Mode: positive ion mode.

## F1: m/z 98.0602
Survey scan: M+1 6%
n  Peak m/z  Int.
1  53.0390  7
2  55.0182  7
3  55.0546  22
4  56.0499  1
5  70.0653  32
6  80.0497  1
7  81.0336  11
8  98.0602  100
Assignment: Ion formula C5H8NO+; adduct and structure open. Possibly formed in the source. Confidence 1.00. RT 76 s. Energy setting: 30.
Peak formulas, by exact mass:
- 53.0390 C4H5+ (loss of CH3NO)
- 55.0182 C3H3O+ (loss of C2H5N)
- 55.0546 C4H7+ (loss of HNCO)
- 70.0653 C4H8N+ (loss of CO)
- 80.0497 C5H6N+ (loss of H2O)
- 81.0336 C5H5O+ (loss of NH3)
- 98.0602 C5H8NO+ precursor

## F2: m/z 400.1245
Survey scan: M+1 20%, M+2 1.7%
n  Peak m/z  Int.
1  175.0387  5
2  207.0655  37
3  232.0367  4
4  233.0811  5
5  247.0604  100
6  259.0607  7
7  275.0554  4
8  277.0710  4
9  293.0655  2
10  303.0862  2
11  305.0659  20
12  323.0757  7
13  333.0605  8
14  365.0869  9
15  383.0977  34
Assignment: Ion C17H22NO10+, likely [M+NH4]+ of C17H18O10; structure open. Confidence 0.93. RT 77 s. Energy setting: 30.
Peak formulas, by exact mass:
- 175.0387 C10H7O3+
- 207.0655 C11H11O4+ (loss of C6H11NO6)
- 233.0811 C13H13O4+ (loss of C4H9NO6)
- 247.0604 C13H11O5+ (loss of C4H11NO5)
- 259.0607 C14H11O5+ (loss of C3H11NO5)
- 305.0659 C15H13O7+ (loss of C2H9NO3)
- 323.0757 C15H15O8+ (loss of C2H7NO2)
- 333.0605 C16H13O8+ (loss of CH9NO2)
- 365.0869 C17H17O9+ (loss of H2O + NH3)
- 383.0977 C17H19O10+ (loss of NH3)

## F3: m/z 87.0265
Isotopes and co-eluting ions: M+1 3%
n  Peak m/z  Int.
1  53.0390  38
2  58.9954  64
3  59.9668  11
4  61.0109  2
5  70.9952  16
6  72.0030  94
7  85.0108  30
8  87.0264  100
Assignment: Ion formula C4H7S+; adduct and structure open. Possibly formed in the source. Confidence 0.99. RT 77 s. Energy setting: 30.
Peak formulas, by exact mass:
- 53.0390 C4H5+ (loss of H2S)
- 58.9954 C2H3S+ (loss of C2H4)
- 70.9952 C3H3S+ (loss of CH4)
- 87.0264 C4H7S+ precursor

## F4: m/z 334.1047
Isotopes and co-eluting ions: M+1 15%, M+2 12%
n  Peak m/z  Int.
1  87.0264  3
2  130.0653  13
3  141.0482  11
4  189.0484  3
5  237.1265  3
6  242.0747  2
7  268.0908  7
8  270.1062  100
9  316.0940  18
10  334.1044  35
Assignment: Ion formula probably C16H20N3OS2+. Confidence 0.51. RT 77 s. Energy setting: 30.
Peak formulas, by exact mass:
- 130.0653 C9H8N+
- 141.0482 C6H9N2S+ (loss of C10H11NOS)
- 268.0908 C15H14N3S+ (loss of CH6OS)
- 270.1062 C15H16N3S+ (loss of CH4OS)
- 316.0940 C16H18N3S2+ (loss of H2O)
- 334.1044 C16H20N3OS2+ precursor

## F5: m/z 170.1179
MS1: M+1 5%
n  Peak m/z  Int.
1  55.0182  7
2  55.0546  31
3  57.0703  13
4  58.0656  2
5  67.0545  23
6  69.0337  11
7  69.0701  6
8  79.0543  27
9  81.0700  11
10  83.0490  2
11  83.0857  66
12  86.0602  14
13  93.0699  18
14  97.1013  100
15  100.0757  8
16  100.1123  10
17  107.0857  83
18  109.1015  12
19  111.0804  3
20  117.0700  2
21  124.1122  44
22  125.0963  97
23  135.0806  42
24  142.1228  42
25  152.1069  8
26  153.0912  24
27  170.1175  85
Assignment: Ion formula C9H16NO2+; adduct and structure open. Confidence 1.00. RT 78 s. Energy setting: 30.
Peak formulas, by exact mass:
- 55.0182 C3H3O+ (loss of C6H13NO)
- 55.0546 C4H7+ (loss of C5H9NO2)
- 57.0703 C4H9+ (loss of C5H7NO2)
- 67.0545 C5H7+ (loss of C4H9NO2)
- 69.0337 C4H5O+ (loss of C5H11NO)
- 69.0701 C5H9+ (loss of C4H7NO2)
- 79.0543 C6H7+ (loss of C3H9NO2)
- 81.0700 C6H9+ (loss of C3H7NO2)
- 83.0857 C6H11+ (loss of C3H5NO2)
- 86.0602 C4H8NO+ (loss of C5H8O)
- 93.0699 C7H9+ (loss of C2H7NO2)
- 97.1013 C7H13+ (loss of C2H3NO2)
- 100.0757 C5H10NO+ (loss of C4H6O)
- 100.1123 C6H14N+ (loss of C3H2O2)
- 107.0857 C8H11+ (loss of CH5NO2)
- 109.1015 C8H13+ (loss of CH3NO2)
- 124.1122 C8H14N+ (loss of CH2O2)
- 125.0963 C8H13O+ (loss of CH3NO)
- 135.0806 C9H11O+ (loss of H2O + NH3)
- 142.1228 C8H16NO+ (loss of CO)
- 152.1069 C9H14NO+ (loss of H2O)
- 153.0912 C9H13O2+ (loss of NH3)
- 170.1175 C9H16NO2+ precursor

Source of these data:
Source: Arabidopsis thaliana
Instrument: Thermo Q Exactive HF hybrid Orbitrap
Method: HILIC amide, positive mode
Material: plant tissue
Dataset: Arabidopsis Nit1 knockout metabolomics
